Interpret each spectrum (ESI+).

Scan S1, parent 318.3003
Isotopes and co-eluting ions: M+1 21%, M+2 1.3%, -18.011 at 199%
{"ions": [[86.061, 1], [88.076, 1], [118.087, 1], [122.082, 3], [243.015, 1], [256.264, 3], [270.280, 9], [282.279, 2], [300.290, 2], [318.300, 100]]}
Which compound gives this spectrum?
The ion is C18H40NO3+. RT = 1.5 min Energy setting: 25.
Possible structures for C18H39NO3 [M+H]+ (probability): 27% N,N-bis(2-hydroxyethyl)tetradecan-1-amine oxide, CCCCCCCCCCCCCC[N+]([O-])(CCO)CCO | 73% other
Peaks: 86.061 C4H8NO+ | 88.076 C4H10NO+ | 118.087 C5H12NO2+ | 122.082 C4H12NO3+ | 256.264 C16H34NO+ (C2H6O2 lost) | 270.280 C17H36NO+ (CH4O2 lost) | 300.290 C18H38NO2+ (H2O lost) | 318.300 C18H40NO3+ precursor

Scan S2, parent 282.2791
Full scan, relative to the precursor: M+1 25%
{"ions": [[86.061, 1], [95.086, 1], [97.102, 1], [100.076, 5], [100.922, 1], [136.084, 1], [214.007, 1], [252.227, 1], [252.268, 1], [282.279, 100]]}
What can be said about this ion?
The ion is C18H36NO+. May be an in-source fragment. RT = 1.5 min Energy setting: 25.
Peaks: 86.061 C4H8NO+ | 95.086 C7H11+ | 97.102 C7H13+ | 100.076 C5H10NO+ | 282.279 C18H36NO+ precursor

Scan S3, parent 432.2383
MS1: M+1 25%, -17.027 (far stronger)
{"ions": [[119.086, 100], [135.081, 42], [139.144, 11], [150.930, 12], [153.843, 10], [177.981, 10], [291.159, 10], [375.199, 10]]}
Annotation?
The ion is C24H34NO6+. RT = 1.5 min Energy setting: 25.
Peaks: 119.086 C9H11+ | 135.081 C9H11O+

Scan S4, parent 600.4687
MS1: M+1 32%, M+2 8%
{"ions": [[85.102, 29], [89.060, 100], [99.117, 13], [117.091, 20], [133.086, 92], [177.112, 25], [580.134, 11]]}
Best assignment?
C30H66NO10+; most likely C30H62O10 as [M+NH4]+. No structure assigned. Class: Organooxygen compounds. RT = 1.5 min Energy setting: 25.
Possible structures for C30H62O10 [M+NH4]+ (probability): 51% CCCCCCCCCCOCC(C)OCC(C)OCCOCCOCCOCCOCCOCCOCCO | 3% Polidocanol, CCCCCCCCCCCCOCCOCCOCCOCCOCCOCCOCCOCCOCCO | 46% other
Peaks: 85.102 C6H13+ | 89.060 C4H9O2+ | 99.117 C7H15+ | 117.091 C6H13O2+ | 133.086 C6H13O3+ | 177.112 C8H17O4+

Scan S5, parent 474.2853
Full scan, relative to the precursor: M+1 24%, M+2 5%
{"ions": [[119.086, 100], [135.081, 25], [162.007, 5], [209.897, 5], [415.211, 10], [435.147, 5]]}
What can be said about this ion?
The ion is C27H40NO6+. RT = 1.6 min Energy setting: 25.
Peaks: 119.086 C9H11+ | 135.081 C9H11O+

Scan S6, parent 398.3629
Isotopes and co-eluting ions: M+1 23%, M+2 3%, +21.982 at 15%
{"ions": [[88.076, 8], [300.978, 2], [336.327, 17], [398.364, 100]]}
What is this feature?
The ion is C24H48NO3+. RT = 1.6 min Energy setting: 25.
Peaks: 88.076 C4H10NO+ | 336.327 C22H42NO+ (C2H6O2 lost) | 398.364 C24H48NO3+ precursor

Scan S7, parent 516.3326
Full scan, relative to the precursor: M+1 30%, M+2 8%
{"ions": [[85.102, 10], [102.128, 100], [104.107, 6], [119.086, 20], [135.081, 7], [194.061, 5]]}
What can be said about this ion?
Formula only (level 4): ion C30H46NO6+; adduct uncertain. RT = 1.6 min Energy setting: 25.
Peaks: 85.102 C6H13+ | 102.128 C6H16N+ | 104.107 C5H14NO+ | 119.086 C9H11+ | 135.081 C9H11O+ | 194.061 C13H8NO+

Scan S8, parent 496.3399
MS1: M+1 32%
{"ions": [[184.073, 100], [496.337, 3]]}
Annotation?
The ion is C24H51NO7P+. Class: Glycerophospholipids. RT = 1.6 min Energy setting: 25.
Peaks: 184.073 C5H15NO4P+ | 496.337 C24H51NO7P+ precursor

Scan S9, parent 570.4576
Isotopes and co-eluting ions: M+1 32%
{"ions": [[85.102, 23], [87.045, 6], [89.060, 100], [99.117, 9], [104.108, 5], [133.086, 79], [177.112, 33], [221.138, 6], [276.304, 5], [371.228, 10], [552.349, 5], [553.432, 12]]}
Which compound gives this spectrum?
C29H64NO9+; most likely C29H60O9 as [M+NH4]+. No structure assigned. Class: Organooxygen compounds. RT = 1.6 min Energy setting: 25.
Possible structures for C29H60O9 [M+NH4]+ (probability): 26% CCCCCCCCCCCC(C)OCCOCCOCCOCCOCCOCCOCCOCCO | 14% CCCCCCCCCCCCCOCCOCCOCCOCCOCCOCCOCCOCCO | 4% CCCCCCCCCCC(CC)OCCOCCOCCOCCOCCOCCOCCOCCO (in silico) | 3% CCCCCCC(CCCCCC)OCCOCCOCCOCCOCCOCCOCCOCCO (in silico) | 53% other
Peaks: 85.102 C6H13+ | 87.045 C4H7O2+ | 89.060 C4H9O2+ | 99.117 C7H15+ | 133.086 C6H13O3+ | 177.112 C8H17O4+

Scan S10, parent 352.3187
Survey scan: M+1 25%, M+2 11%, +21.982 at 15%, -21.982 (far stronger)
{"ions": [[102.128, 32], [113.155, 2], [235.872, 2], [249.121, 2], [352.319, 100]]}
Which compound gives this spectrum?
The ion is C20H43NNaO2+. Another ion of the same compound would help confirm this. RT = 1.6 min Energy setting: 25.
Peaks: 102.128 C6H16N+ | 352.319 C20H43NNaO2+ precursor

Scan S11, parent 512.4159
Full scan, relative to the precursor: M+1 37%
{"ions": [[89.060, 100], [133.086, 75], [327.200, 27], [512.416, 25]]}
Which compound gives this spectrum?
C26H58NO8+; most likely C26H54O8 as [M+NH4]+. No structure assigned. RT = 1.7 min Energy setting: 25.
Possible structures for C26H54O8 [M+NH4]+ (probability): 30% Dodecylheptaglycol, CCCCCCCCCCCCOCCOCCOCCOCCOCCOCCOCCO | 5% CCCCCCCCCCC(C)OCCOCCOCCOCCOCCOCCOCCO (in silico) | 65% other
Peaks: 89.060 C4H9O2+ | 133.086 C6H13O3+ | 512.416 C26H58NO8+ precursor

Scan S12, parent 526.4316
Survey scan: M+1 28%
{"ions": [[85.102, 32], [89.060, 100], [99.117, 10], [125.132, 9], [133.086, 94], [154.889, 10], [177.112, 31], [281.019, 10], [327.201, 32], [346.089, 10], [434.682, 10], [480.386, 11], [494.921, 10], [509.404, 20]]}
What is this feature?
C27H60NO8+; most likely C27H56O8 as [M+NH4]+. No structure assigned. RT = 1.7 min Energy setting: 25.
Possible structures for C27H56O8 [M+NH4]+ (probability): 19% CCCCCCCCCCCCCOCCOCCOCCOCCOCCOCCOCCO | 10% CCCCCCCCCCCC(C)OCCOCCOCCOCCOCCOCCOCCO (in silico) | 71% other
Peaks: 85.102 C6H13+ | 99.117 C7H15+ | 125.132 C9H17+

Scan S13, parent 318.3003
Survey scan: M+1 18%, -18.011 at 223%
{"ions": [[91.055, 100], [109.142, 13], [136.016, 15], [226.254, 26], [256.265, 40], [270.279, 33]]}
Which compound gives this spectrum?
C18H40NO3+; most likely C18H39NO3 as [M+H]+. No structure assigned. RT = 1.7 min Energy setting: 25.
Peaks: 91.055 C7H7+ | 226.254 C15H32N+ (C3H8O3 lost) | 256.265 C16H34NO+ (C2H6O2 lost)

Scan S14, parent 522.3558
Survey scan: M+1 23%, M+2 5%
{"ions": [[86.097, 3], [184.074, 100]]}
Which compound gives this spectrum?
The ion is C26H53NO7P+. Class: Glycerophospholipids. RT = 1.7 min Energy setting: 25.
Peaks: 184.074 C5H15NO4P+

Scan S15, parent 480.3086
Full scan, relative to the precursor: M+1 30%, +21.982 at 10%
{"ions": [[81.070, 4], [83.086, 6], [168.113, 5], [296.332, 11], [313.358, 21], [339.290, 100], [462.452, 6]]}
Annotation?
Lipid: LPE 18:1 (C23H46NO7P, [M+H]+). RT = 1.8 min Energy setting: 25.
Peaks: 83.086 C6H11+ | 296.332 C20H42N+

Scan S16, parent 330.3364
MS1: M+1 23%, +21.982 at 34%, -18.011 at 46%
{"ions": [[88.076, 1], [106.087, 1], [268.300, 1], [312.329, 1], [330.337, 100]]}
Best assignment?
The ion is C20H44NO2+. RT = 1.9 min Energy setting: 25.
Peaks: 88.076 C4H10NO+ | 106.087 C4H12NO2+ | 312.329 C20H42NO+ (H2O lost) | 330.337 C20H44NO2+ precursor

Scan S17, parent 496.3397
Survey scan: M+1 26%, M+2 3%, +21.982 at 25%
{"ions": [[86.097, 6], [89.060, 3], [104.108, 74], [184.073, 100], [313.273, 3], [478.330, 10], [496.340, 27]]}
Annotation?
lysophosphatidylcholine; LPC 16:0; C24H50NO7P; [M+H]+. The spectrum gives chain length, not branching or attachment site. RT = 1.9 min Energy setting: 25.
Peaks: 86.097 C5H12N+ | 104.108 C5H14NO+ | 184.073 C5H15NO4P+ | 496.340 C24H51NO7P+ precursor

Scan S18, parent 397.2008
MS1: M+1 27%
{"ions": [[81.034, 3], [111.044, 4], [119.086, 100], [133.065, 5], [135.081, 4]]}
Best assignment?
The ion is C24H29O5+. RT = 1.9 min Energy setting: 25.
Peaks: 119.086 C9H11+ | 133.065 C9H9O+

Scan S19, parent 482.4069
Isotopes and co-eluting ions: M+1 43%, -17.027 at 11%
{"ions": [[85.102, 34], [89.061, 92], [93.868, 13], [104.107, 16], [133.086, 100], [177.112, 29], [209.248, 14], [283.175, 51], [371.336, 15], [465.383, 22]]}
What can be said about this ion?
C25H56NO7+; most likely C25H52O7 as [M+NH4]+. No structure assigned. Class: Organooxygen compounds. RT = 1.9 min Energy setting: 25.
Possible structures for C25H52O7 [M+NH4]+ (probability): 30% CCCCCCCCCCCCCOCCOCCOCCOCCOCCOCCO | 9% CC(C)CCCCCCCCCCOCCOCCOCCOCCOCCOCCO | 61% other
Peaks: 85.102 C6H13+

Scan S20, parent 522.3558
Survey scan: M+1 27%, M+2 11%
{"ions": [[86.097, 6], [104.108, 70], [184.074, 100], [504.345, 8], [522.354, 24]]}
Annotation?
LPC 18:1, C26H52NO7P, [M+H]+; lysophosphatidylcholine by its class-specific fragments. The chain is known only by its carbons and double bonds. RT = 2.0 min Energy setting: 25.
Peaks: 86.097 C5H12N+ | 104.108 C5H14NO+ | 184.074 C5H15NO4P+ | 522.354 C26H53NO7P+ precursor

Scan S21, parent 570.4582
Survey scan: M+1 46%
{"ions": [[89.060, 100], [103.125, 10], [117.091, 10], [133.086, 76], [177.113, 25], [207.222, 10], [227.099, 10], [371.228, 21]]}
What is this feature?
C29H64NO9+; most likely C29H60O9 as [M+NH4]+. No structure assigned. Class: Organooxygen compounds. RT = 2.1 min Energy setting: 25.
Possible structures for C29H60O9 [M+NH4]+ (probability): 26% CCCCCCCCCCCC(C)OCCOCCOCCOCCOCCOCCOCCOCCO | 14% CCCCCCCCCCCCCOCCOCCOCCOCCOCCOCCOCCOCCO | 4% CCCCCCCCCCC(CC)OCCOCCOCCOCCOCCOCCOCCOCCO (in silico) | 3% CCCCCCC(CCCCCC)OCCOCCOCCOCCOCCOCCOCCOCCO (in silico) | 53% other
Peaks: 89.060 C4H9O2+ | 117.091 C6H13O2+ | 133.086 C6H13O3+ | 177.113 C8H17O4+

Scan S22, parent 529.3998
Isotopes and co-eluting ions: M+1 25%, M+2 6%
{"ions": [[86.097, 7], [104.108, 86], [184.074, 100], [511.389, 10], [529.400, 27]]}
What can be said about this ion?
The ion is best explained as C32H53N2O4+. RT = 2.1 min Energy setting: 25.
Peaks: 86.097 C5H12N+ | 104.108 C5H14NO+ | 184.074 C9H12O4+• | 529.400 C32H53N2O4+ precursor

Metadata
Organism or sample type: Homo sapiens
Acquired on: Thermo Q Exactive Orbitrap
This injection: genotype: STBD1 knockdown (shSTBD1); method: positive ion mode; material: renal cancer cells; medium: DMEM with 10% fetal bovine serum; strain: RCC4; extract: methanol-chloroform lipid extraction
Data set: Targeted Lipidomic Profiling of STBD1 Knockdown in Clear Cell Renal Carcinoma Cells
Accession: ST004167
